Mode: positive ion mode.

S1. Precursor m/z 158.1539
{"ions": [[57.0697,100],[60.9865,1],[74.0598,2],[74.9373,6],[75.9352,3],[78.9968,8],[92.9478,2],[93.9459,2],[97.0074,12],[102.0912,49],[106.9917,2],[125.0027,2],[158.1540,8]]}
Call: Ion C9H20NO+, likely [M+H]+ of C9H19NO; structure open. Retention 511 s.
Peak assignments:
  m/z 57.0697 C4H9+
  m/z 102.0912 C5H12NO+ (loss of C4H8)
  m/z 158.1540 C9H20NO+ (precursor)

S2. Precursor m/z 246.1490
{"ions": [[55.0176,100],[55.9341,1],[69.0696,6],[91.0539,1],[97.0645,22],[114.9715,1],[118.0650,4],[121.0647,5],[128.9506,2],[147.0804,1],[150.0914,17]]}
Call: Composition C15H20NO2+; not identified further. Class: Phenol ethers. Retention 524 s.
Peak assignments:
  m/z 55.0176 C3H3O+
  m/z 69.0696 C5H9+
  m/z 97.0645 C6H9O+
  m/z 121.0647 C8H9O+
  m/z 150.0914 C9H12NO+ (loss of C6H8O)

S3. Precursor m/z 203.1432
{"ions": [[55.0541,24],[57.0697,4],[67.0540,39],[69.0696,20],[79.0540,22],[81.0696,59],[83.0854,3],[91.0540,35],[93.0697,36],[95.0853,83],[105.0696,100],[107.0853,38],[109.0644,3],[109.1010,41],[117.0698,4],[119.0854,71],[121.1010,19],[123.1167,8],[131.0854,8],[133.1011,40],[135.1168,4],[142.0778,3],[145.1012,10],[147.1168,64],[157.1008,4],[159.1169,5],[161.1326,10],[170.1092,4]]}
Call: Composition C14H19O+; not identified further. Retention 546 s.
Peak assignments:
  m/z 55.0541 C4H7+
  m/z 57.0697 C4H9+
  m/z 67.0540 C5H7+
  m/z 69.0696 C5H9+
  m/z 79.0540 C6H7+
  m/z 81.0696 C6H9+
  m/z 91.0540 C7H7+
  m/z 93.0697 C7H9+
  m/z 95.0853 C7H11+
  m/z 105.0696 C8H9+ (loss of C6H10O)
  m/z 107.0853 C8H11+ (loss of C6H8O)
  m/z 109.1010 C8H13+ (loss of C6H6O)
  m/z 119.0854 C9H11+ (loss of C5H8O)
  m/z 121.1010 C9H13+ (loss of C5H6O)
  m/z 123.1167 C9H15+ (loss of C5H4O)
  m/z 131.0854 C10H11+ (loss of C4H8O)
  m/z 133.1011 C10H13+ (loss of C4H6O)
  m/z 135.1168 C10H15+ (loss of C4H4O)
  m/z 145.1012 C11H13+ (loss of C3H6O)
  m/z 147.1168 C11H15+ (loss of C3H4O)
  m/z 157.1008 C12H13+ (loss of C2H6O)
  m/z 159.1169 C12H15+ (loss of C2H4O)
  m/z 161.1326 C12H17+ (loss of C2H2O)

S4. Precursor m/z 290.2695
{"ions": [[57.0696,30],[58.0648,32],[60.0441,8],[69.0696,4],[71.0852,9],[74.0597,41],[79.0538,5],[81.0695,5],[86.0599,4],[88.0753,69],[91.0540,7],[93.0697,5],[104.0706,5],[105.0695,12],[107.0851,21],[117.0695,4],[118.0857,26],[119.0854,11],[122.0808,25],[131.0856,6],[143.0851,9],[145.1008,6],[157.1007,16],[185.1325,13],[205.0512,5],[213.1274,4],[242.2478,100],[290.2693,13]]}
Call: Composition C16H36NO3+; not identified further. Class: Organonitrogen compounds. Retention 547 s.
Possible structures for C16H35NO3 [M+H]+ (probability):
  N,N-bis(2-hydroxyethyl)dodecan-1-amine oxide, CCCCCCCCCCCC[N+]([O-])(CCO)CCO 52%
  something else 48%
Peak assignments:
  m/z 57.0696 C4H9+
  m/z 58.0648 C3H8N+
  m/z 60.0441 C2H6NO+
  m/z 71.0852 C5H11+
  m/z 74.0597 C3H8NO+
  m/z 79.0538 C6H7+
  m/z 81.0695 C6H9+
  m/z 86.0599 C4H8NO+
  m/z 88.0753 C4H10NO+
  m/z 91.0540 C7H7+
  m/z 93.0697 C7H9+
  m/z 104.0706 C4H10NO2+
  m/z 105.0695 C8H9+
  m/z 107.0851 C8H11+
  m/z 118.0857 C5H12NO2+
  m/z 119.0854 C9H11+
  m/z 122.0808 C4H12NO3+
  m/z 242.2478 C15H32NO+ (loss of CH4O2)
  m/z 290.2693 C16H36NO3+ (precursor)

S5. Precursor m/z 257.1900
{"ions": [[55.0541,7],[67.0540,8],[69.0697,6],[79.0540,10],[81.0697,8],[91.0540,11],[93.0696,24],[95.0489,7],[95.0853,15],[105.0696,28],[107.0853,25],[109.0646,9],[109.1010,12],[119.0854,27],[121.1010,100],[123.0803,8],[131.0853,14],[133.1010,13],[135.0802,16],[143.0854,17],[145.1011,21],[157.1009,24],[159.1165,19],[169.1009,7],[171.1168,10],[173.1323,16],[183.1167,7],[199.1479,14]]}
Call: Composition C18H25O+; not identified further. Class: Prenol lipids. Retention 563 s.
Peak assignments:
  m/z 55.0541 C4H7+
  m/z 67.0540 C5H7+
  m/z 69.0697 C5H9+
  m/z 79.0540 C6H7+
  m/z 81.0697 C6H9+
  m/z 91.0540 C7H7+
  m/z 93.0696 C7H9+
  m/z 95.0489 C6H7O+
  m/z 95.0853 C7H11+
  m/z 105.0696 C8H9+
  m/z 107.0853 C8H11+
  m/z 109.0646 C7H9O+
  m/z 109.1010 C8H13+
  m/z 119.0854 C9H11+
  m/z 121.1010 C9H13+
  m/z 123.0803 C8H11O+
  m/z 131.0853 C10H11+
  m/z 133.1010 C10H13+
  m/z 135.0802 C9H11O+
  m/z 143.0854 C11H11+
  m/z 145.1011 C11H13+
  m/z 157.1009 C12H13+
  m/z 159.1165 C12H15+ (loss of C6H10O)
  m/z 169.1009 C13H13+ (loss of C5H12O)
  m/z 171.1168 C13H15+ (loss of C5H10O)
  m/z 173.1323 C13H17+ (loss of C5H8O)
  m/z 183.1167 C14H15+ (loss of C4H10O)
  m/z 199.1479 C15H19+ (loss of C3H6O)

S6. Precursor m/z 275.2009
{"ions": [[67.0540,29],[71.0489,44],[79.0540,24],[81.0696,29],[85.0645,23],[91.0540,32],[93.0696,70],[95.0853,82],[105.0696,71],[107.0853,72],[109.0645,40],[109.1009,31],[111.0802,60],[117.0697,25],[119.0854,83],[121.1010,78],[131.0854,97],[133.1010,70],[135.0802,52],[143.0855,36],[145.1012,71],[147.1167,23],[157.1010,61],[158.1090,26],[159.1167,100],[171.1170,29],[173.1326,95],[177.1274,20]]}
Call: Composition C18H27O2+; not identified further. Class: Prenol lipids. Retention 564 s.
Peak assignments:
  m/z 67.0540 C5H7+
  m/z 71.0489 C4H7O+
  m/z 79.0540 C6H7+
  m/z 81.0696 C6H9+
  m/z 85.0645 C5H9O+
  m/z 91.0540 C7H7+
  m/z 93.0696 C7H9+
  m/z 95.0853 C7H11+
  m/z 105.0696 C8H9+
  m/z 107.0853 C8H11+
  m/z 109.0645 C7H9O+
  m/z 109.1009 C8H13+
  m/z 111.0802 C7H11O+
  m/z 117.0697 C9H9+
  m/z 119.0854 C9H11+
  m/z 121.1010 C9H13+
  m/z 131.0854 C10H11+
  m/z 133.1010 C10H13+
  m/z 135.0802 C9H11O+
  m/z 143.0855 C11H11+
  m/z 145.1012 C11H13+
  m/z 147.1167 C11H15+
  m/z 157.1010 C12H13+
  m/z 158.1090 C12H14+•
  m/z 159.1167 C12H15+
  m/z 171.1170 C13H15+
  m/z 173.1326 C13H17+
  m/z 177.1274 C12H17O+ (loss of C6H10O)

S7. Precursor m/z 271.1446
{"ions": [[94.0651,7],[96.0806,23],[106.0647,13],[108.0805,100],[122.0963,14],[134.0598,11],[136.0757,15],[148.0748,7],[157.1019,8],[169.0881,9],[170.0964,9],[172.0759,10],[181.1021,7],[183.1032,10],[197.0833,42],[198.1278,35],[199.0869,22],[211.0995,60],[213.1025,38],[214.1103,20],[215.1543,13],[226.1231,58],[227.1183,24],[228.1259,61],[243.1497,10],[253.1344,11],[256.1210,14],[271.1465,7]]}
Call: Ion C16H19N2O2+, likely [M+H]+ of C16H18N2O2; structure open. Retention 572 s.
Peak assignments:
  m/z 94.0651 C6H8N+
  m/z 96.0806 C6H10N+
  m/z 106.0647 C7H8N+
  m/z 108.0805 C7H10N+
  m/z 122.0963 C8H12N+
  m/z 134.0598 C8H8NO+
  m/z 136.0757 C8H10NO+
  m/z 148.0748 C9H10NO+
  m/z 157.1019 C12H13+
  m/z 170.0964 C12H12N+
  m/z 172.0759 C11H10NO+ (loss of C5H9NO)
  m/z 183.1032 C13H13N+•
  m/z 197.0833 C13H11NO+•
  m/z 198.1278 C14H16N+ (loss of C2H3NO2)
  m/z 199.0869 C12H11N2O+ (loss of C4H8O)
  m/z 211.0995 C14H13NO+•
  m/z 213.1025 C13H13N2O+ (loss of C3H6O)
  m/z 214.1103 C13H14N2O+•
  m/z 215.1543 C14H19N2+ (loss of C2O2)
  m/z 226.1231 C15H16NO+ (loss of CH3NO)
  m/z 227.1183 C14H15N2O+ (loss of C2H4O)
  m/z 228.1259 C14H16N2O+•
  m/z 243.1497 C15H19N2O+ (loss of CO)
  m/z 256.1210 C15H16N2O2+•
  m/z 271.1465 C16H19N2O2+ (precursor)

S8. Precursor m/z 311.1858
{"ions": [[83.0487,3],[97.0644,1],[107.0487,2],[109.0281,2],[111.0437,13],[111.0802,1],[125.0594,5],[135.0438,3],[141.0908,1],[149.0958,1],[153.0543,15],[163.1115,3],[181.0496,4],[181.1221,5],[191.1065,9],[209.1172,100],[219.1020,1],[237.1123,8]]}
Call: Composition C17H27O5+; not identified further. Retention 578 s.
Peak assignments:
  m/z 111.0437 C6H7O2+
  m/z 125.0594 C7H9O2+
  m/z 153.0543 C8H9O3+
  m/z 181.1221 C11H17O2+
  m/z 191.1065 C12H15O2+
  m/z 209.1172 C12H17O3+
  m/z 237.1123 C13H17O4+ (loss of C4H10O)

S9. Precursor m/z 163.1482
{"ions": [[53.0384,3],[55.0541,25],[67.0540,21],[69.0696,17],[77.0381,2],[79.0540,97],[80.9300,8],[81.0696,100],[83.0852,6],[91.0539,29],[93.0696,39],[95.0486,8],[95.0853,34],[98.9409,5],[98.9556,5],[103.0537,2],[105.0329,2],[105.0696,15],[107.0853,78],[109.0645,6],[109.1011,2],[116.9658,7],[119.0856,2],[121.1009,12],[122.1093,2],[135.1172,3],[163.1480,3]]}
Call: Composition C12H19+; not identified further. Retention 579 s.
Peak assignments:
  m/z 55.0541 C4H7+
  m/z 67.0540 C5H7+ (loss of C7H12)
  m/z 69.0696 C5H9+ (loss of C7H10)
  m/z 79.0540 C6H7+ (loss of C6H12)
  m/z 81.0696 C6H9+ (loss of C6H10)
  m/z 83.0852 C6H11+ (loss of C6H8)
  m/z 91.0539 C7H7+ (loss of C5H12)
  m/z 93.0696 C7H9+ (loss of C5H10)
  m/z 95.0853 C7H11+ (loss of C5H8)
  m/z 105.0696 C8H9+ (loss of C4H10)
  m/z 107.0853 C8H11+ (loss of C4H8)
  m/z 121.1009 C9H13+ (loss of C3H6)
  m/z 163.1480 C12H19+ (precursor)

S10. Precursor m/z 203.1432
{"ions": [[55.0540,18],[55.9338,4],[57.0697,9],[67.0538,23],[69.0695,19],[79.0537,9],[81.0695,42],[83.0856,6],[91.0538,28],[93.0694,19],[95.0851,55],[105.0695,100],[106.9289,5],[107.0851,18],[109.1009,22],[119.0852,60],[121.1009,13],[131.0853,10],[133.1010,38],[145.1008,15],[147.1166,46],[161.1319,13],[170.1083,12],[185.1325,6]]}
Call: Composition C14H19O+; not identified further. Retention 605 s.
Peak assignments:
  m/z 55.0540 C4H7+
  m/z 57.0697 C4H9+
  m/z 67.0538 C5H7+
  m/z 69.0695 C5H9+
  m/z 79.0537 C6H7+
  m/z 81.0695 C6H9+
  m/z 83.0856 C6H11+
  m/z 91.0538 C7H7+
  m/z 93.0694 C7H9+
  m/z 95.0851 C7H11+
  m/z 105.0695 C8H9+ (loss of C6H10O)
  m/z 107.0851 C8H11+ (loss of C6H8O)
  m/z 109.1009 C8H13+ (loss of C6H6O)
  m/z 119.0852 C9H11+ (loss of C5H8O)
  m/z 121.1009 C9H13+ (loss of C5H6O)
  m/z 131.0853 C10H11+ (loss of C4H8O)
  m/z 133.1010 C10H13+ (loss of C4H6O)
  m/z 145.1008 C11H13+ (loss of C3H6O)
  m/z 147.1166 C11H15+ (loss of C3H4O)
  m/z 161.1319 C12H17+ (loss of C2H2O)
  m/z 170.1083 C13H14+•
  m/z 185.1325 C14H17+ (loss of H2O)

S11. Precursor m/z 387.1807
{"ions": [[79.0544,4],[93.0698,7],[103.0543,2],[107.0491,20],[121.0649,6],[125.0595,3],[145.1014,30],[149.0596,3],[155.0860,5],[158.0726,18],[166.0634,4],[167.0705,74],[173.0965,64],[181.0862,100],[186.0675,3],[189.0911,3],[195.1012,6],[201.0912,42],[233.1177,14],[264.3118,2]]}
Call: Neutral formula C22H28O7 ([M+H-H2O]+); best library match Fragransin B2, SMILES COc1cc(C2OC(c3cc(OC)c(O)c(OC)c3)C(C)C2C)cc(OC)c1O. Class: Furanoid lignans. Retention 611 s.
Peak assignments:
  m/z 107.0491 C7H7O+
  m/z 121.0649 C8H9O+
  m/z 145.1014 C11H13+
  m/z 158.0726 C11H10O+•
  m/z 167.0705 C9H11O3+
  m/z 173.0965 C12H13O+
  m/z 181.0862 C10H13O3+
  m/z 195.1012 C11H15O3+
  m/z 201.0912 C13H13O2+
  m/z 233.1177 C14H17O3+

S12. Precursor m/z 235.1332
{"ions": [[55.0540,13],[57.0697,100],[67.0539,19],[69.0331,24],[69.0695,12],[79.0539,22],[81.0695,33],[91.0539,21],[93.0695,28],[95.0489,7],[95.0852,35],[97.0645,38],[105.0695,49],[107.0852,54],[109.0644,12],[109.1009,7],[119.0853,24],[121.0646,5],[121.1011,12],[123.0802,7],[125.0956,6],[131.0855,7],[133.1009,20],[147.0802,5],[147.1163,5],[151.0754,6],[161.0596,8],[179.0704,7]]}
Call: Composition C14H19O3+; not identified further. Retention 614 s.
Peak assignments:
  m/z 55.0540 C4H7+
  m/z 57.0697 C4H9+
  m/z 67.0539 C5H7+
  m/z 69.0331 C4H5O+
  m/z 69.0695 C5H9+
  m/z 79.0539 C6H7+
  m/z 81.0695 C6H9+
  m/z 91.0539 C7H7+
  m/z 93.0695 C7H9+
  m/z 95.0489 C6H7O+
  m/z 95.0852 C7H11+
  m/z 97.0645 C6H9O+
  m/z 105.0695 C8H9+
  m/z 107.0852 C8H11+
  m/z 109.0644 C7H9O+
  m/z 109.1009 C8H13+
  m/z 119.0853 C9H11+
  m/z 121.0646 C8H9O+
  m/z 121.1011 C9H13+
  m/z 123.0802 C8H11O+
  m/z 125.0956 C8H13O+
  m/z 131.0855 C10H11+
  m/z 133.1009 C10H13+
  m/z 147.0802 C10H11O+ (loss of C4H8O2)
  m/z 147.1163 C11H15+ (loss of C3H4O3)
  m/z 151.0754 C9H11O2+ (loss of C5H8O)
  m/z 161.0596 C10H9O2+ (loss of C4H10O)
  m/z 179.0704 C10H11O3+ (loss of C4H8)

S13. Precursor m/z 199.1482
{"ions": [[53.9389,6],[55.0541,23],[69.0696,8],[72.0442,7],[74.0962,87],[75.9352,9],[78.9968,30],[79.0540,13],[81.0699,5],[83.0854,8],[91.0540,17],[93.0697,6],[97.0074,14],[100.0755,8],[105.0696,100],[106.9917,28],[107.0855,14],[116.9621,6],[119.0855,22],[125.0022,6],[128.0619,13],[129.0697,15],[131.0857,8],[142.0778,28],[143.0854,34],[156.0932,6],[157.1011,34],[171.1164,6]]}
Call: Composition C15H19+; not identified further. Retention 615 s.
Peak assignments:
  m/z 55.0541 C4H7+
  m/z 69.0696 C5H9+
  m/z 79.0540 C6H7+
  m/z 81.0699 C6H9+
  m/z 83.0854 C6H11+
  m/z 91.0540 C7H7+
  m/z 93.0697 C7H9+
  m/z 105.0696 C8H9+ (loss of C7H10)
  m/z 107.0855 C8H11+ (loss of C7H8)
  m/z 119.0855 C9H11+ (loss of C6H8)
  m/z 128.0619 C10H8+•
  m/z 129.0697 C10H9+ (loss of C5H10)
  m/z 131.0857 C10H11+ (loss of C5H8)
  m/z 142.0778 C11H10+•
  m/z 143.0854 C11H11+ (loss of C4H8)
  m/z 157.1011 C12H13+ (loss of C3H6)
  m/z 171.1164 C13H15+ (loss of C2H4)

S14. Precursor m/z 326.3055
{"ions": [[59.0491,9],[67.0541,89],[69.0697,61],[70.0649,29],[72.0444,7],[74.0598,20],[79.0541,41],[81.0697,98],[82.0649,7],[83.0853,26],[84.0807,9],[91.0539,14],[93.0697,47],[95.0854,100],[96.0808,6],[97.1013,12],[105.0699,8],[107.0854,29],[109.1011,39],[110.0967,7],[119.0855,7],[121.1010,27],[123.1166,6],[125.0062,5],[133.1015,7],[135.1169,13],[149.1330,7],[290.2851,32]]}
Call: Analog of SPB 18:1;O2; mass difference +26.0157, +C2H2. Formula C20H39NO2, [M+H]+. Treat the relationship as a lead only. Retention 622 s.
Peak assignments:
  m/z 67.0541 C5H7+
  m/z 69.0697 C5H9+
  m/z 70.0649 C4H8N+
  m/z 72.0444 C3H6NO+
  m/z 79.0541 C6H7+
  m/z 81.0697 C6H9+
  m/z 82.0649 C5H8N+
  m/z 83.0853 C6H11+
  m/z 84.0807 C5H10N+
  m/z 91.0539 C7H7+
  m/z 93.0697 C7H9+
  m/z 95.0854 C7H11+
  m/z 96.0808 C6H10N+
  m/z 97.1013 C7H13+
  m/z 105.0699 C8H9+
  m/z 107.0854 C8H11+
  m/z 109.1011 C8H13+
  m/z 110.0967 C7H12N+
  m/z 119.0855 C9H11+
  m/z 121.1010 C9H13+
  m/z 123.1166 C9H15+
  m/z 133.1015 C10H13+
  m/z 135.1169 C10H15+

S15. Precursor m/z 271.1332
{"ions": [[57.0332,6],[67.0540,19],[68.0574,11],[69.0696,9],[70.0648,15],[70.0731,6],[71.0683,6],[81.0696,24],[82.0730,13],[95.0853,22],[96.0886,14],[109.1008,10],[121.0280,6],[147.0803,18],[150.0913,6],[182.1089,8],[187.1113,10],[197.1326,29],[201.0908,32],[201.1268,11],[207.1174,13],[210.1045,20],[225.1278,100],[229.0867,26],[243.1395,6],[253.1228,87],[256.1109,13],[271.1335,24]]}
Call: Formula only (level 4): ion C17H19O3+; adduct uncertain. Retention 623 s.
Peak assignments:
  m/z 57.0332 C3H5O+
  m/z 67.0540 C5H7+
  m/z 69.0696 C5H9+
  m/z 81.0696 C6H9+
  m/z 95.0853 C7H11+
  m/z 109.1008 C8H13+
  m/z 121.0280 C7H5O2+
  m/z 147.0803 C10H11O+
  m/z 187.1113 C13H15O+ (loss of C4H4O2)
  m/z 197.1326 C15H17+ (loss of C2H2O3)
  m/z 201.0908 C13H13O2+ (loss of C4H6O)
  m/z 201.1268 C14H17O+ (loss of C3H2O2)
  m/z 207.1174 C16H15+ (loss of CH2O2 + H2O)
  m/z 210.1045 C15H14O+•
  m/z 225.1278 C16H17O+ (loss of CH2O2)
  m/z 253.1228 C17H17O2+ (loss of H2O)
  m/z 271.1335 C17H19O3+ (precursor)

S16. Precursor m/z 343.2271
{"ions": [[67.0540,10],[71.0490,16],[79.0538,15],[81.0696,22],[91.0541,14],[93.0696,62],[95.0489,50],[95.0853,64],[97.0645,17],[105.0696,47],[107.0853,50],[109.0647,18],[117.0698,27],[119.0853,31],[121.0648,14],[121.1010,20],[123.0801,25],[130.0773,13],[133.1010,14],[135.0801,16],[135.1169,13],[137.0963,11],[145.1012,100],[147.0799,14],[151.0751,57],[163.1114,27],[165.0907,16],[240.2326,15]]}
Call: Composition C22H31O3+; not identified further. Retention 626 s.
Peak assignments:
  m/z 67.0540 C5H7+
  m/z 71.0490 C4H7O+
  m/z 79.0538 C6H7+
  m/z 81.0696 C6H9+
  m/z 91.0541 C7H7+
  m/z 93.0696 C7H9+
  m/z 95.0489 C6H7O+
  m/z 95.0853 C7H11+
  m/z 97.0645 C6H9O+
  m/z 105.0696 C8H9+
  m/z 107.0853 C8H11+
  m/z 109.0647 C7H9O+
  m/z 117.0698 C9H9+
  m/z 119.0853 C9H11+
  m/z 121.0648 C8H9O+
  m/z 121.1010 C9H13+
  m/z 123.0801 C8H11O+
  m/z 130.0773 C10H10+•
  m/z 133.1010 C10H13+
  m/z 135.0801 C9H11O+
  m/z 135.1169 C10H15+
  m/z 137.0963 C9H13O+
  m/z 145.1012 C11H13+
  m/z 147.0799 C10H11O+
  m/z 151.0751 C9H11O2+
  m/z 163.1114 C11H15O+
  m/z 165.0907 C10H13O2+

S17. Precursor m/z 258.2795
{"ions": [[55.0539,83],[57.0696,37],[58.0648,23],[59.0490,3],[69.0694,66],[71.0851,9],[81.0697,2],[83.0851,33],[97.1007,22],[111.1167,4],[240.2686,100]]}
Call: Ion C16H36NO+, likely [M+H]+ of C16H35NO; structure open. Retention 628 s.
Possible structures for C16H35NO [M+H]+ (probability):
  1-aminohexadecan-2-ol, CCCCCCCCCCCCCCC(O)CN 22%
  CCCCCCCCCCCCC(O)CCCN (in silico) 3%
  something else 75%
Peak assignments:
  m/z 55.0539 C4H7+
  m/z 57.0696 C4H9+
  m/z 58.0648 C3H8N+
  m/z 69.0694 C5H9+
  m/z 71.0851 C5H11+
  m/z 83.0851 C6H11+
  m/z 97.1007 C7H13+
  m/z 240.2686 C16H34N+ (loss of H2O)

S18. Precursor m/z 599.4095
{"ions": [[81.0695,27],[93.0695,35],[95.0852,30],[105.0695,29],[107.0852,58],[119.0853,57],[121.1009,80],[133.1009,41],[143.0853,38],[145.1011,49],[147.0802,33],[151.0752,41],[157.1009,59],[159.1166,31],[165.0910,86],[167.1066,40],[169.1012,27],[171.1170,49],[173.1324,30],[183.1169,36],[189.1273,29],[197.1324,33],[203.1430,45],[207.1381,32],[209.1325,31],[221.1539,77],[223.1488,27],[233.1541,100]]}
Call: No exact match. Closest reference: Antheraxanthin, CC(C=CC=C(C)C=CC1=C(C)CC(O)CC1(C)C)=CC=CC=C(C)C=CC=C(C)C=CC12OC1(C)CC(O)CC2(C)C ([M+H]+ 585.4302), shifted by +13.9793 (+O -H2). So [M+H]+ of C40H54O4. Treat the relationship as a lead only. Retention 629 s.
Peak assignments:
  m/z 93.0695 C7H9+
  m/z 95.0852 C7H11+
  m/z 105.0695 C8H9+
  m/z 107.0852 C8H11+
  m/z 119.0853 C9H11+
  m/z 121.1009 C9H13+
  m/z 133.1009 C10H13+
  m/z 143.0853 C11H11+
  m/z 145.1011 C11H13+
  m/z 147.0802 C10H11O+
  m/z 157.1009 C12H13+
  m/z 159.1166 C12H15+
  m/z 165.0910 C10H13O2+
  m/z 169.1012 C13H13+
  m/z 171.1170 C13H15+
  m/z 173.1324 C13H17+
  m/z 183.1169 C14H15+
  m/z 189.1273 C13H17O+
  m/z 197.1324 C15H17+
  m/z 203.1430 C14H19O+
  m/z 209.1325 C16H17+
  m/z 221.1539 C14H21O2+

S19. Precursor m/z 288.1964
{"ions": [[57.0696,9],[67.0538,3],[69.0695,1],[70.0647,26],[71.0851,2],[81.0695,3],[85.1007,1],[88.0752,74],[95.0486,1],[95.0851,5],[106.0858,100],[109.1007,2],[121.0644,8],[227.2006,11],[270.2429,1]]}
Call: Composition C18H26NO2+; not identified further. Retention 633 s.
Peak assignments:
  m/z 57.0696 C4H9+
  m/z 95.0851 C7H11+
  m/z 121.0644 C8H9O+

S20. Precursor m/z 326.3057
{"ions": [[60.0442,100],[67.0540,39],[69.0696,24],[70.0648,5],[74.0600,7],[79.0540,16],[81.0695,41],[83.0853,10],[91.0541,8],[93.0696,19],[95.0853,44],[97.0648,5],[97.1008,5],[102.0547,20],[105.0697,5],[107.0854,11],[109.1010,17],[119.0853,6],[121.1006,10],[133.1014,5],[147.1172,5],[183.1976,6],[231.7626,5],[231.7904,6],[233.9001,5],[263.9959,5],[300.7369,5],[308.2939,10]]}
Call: Ion C20H40NO2+, likely [M+H]+ of C20H39NO2; structure open. Retention 644 s.
Peak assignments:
  m/z 60.0442 C2H6NO+
  m/z 67.0540 C5H7+
  m/z 69.0696 C5H9+
  m/z 70.0648 C4H8N+
  m/z 74.0600 C3H8NO+
  m/z 79.0540 C6H7+
  m/z 81.0695 C6H9+
  m/z 83.0853 C6H11+
  m/z 91.0541 C7H7+
  m/z 93.0696 C7H9+
  m/z 95.0853 C7H11+
  m/z 97.0648 C6H9O+
  m/z 97.1008 C7H13+
  m/z 102.0547 C4H8NO2+
  m/z 105.0697 C8H9+
  m/z 107.0854 C8H11+
  m/z 109.1010 C8H13+
  m/z 119.0853 C9H11+
  m/z 121.1006 C9H13+
  m/z 133.1014 C10H13+
  m/z 147.1172 C11H15+
  m/z 308.2939 C20H38NO+ (loss of H2O)

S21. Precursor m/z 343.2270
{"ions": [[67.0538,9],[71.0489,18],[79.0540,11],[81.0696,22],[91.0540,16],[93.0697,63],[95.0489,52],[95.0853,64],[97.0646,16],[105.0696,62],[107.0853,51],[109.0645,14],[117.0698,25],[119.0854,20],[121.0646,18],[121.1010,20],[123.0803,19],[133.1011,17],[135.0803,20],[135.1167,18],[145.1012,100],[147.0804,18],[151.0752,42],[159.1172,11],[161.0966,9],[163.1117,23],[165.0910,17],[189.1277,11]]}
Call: Composition C22H31O3+; not identified further. Retention 652 s.
Peak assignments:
  m/z 67.0538 C5H7+
  m/z 71.0489 C4H7O+
  m/z 79.0540 C6H7+
  m/z 81.0696 C6H9+
  m/z 91.0540 C7H7+
  m/z 93.0697 C7H9+
  m/z 95.0489 C6H7O+
  m/z 95.0853 C7H11+
  m/z 97.0646 C6H9O+
  m/z 105.0696 C8H9+
  m/z 107.0853 C8H11+
  m/z 109.0645 C7H9O+
  m/z 117.0698 C9H9+
  m/z 119.0854 C9H11+
  m/z 121.0646 C8H9O+
  m/z 121.1010 C9H13+
  m/z 123.0803 C8H11O+
  m/z 133.1011 C10H13+
  m/z 135.0803 C9H11O+
  m/z 135.1167 C10H15+
  m/z 145.1012 C11H13+
  m/z 147.0804 C10H11O+
  m/z 151.0752 C9H11O2+
  m/z 159.1172 C12H15+
  m/z 161.0966 C11H13O+
  m/z 163.1117 C11H15O+
  m/z 165.0910 C10H13O2+
  m/z 189.1277 C13H17O+

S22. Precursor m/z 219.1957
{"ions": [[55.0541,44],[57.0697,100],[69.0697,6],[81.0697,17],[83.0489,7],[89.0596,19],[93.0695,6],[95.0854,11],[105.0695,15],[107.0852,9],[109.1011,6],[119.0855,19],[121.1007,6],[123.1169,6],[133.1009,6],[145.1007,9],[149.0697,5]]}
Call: Ion C12H27O3+, likely [M+H]+ of C12H26O3; structure open. Class: Organooxygen compounds. Retention 653 s.
Possible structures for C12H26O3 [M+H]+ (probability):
  1-[2-(2-butoxyethoxy)ethoxy]butane, CCCCOCCOCCOCCCC 15%
  2-(2-octoxyethoxy)ethanol, CCCCCCCCOCCOCCO 3%
  something else 82%
Peak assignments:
  m/z 55.0541 C4H7+
  m/z 57.0697 C4H9+
  m/z 69.0697 C5H9+
  m/z 81.0697 C6H9+
  m/z 83.0489 C5H7O+
  m/z 93.0695 C7H9+
  m/z 95.0854 C7H11+
  m/z 107.0852 C8H11+
  m/z 109.1011 C8H13+
  m/z 121.1007 C9H13+ (loss of C3H14O3)
  m/z 123.1169 C9H15+ (loss of C3H12O3)

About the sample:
Sample origin: Piper
MS platform: Orbitrap ID-X
Preparation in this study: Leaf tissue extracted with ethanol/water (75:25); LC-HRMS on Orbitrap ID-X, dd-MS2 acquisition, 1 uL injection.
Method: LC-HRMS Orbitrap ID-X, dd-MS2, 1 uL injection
Material: leaf
Extract: ethanol/water 75:25
Data set: Piper Plants LC-HRMS Screening
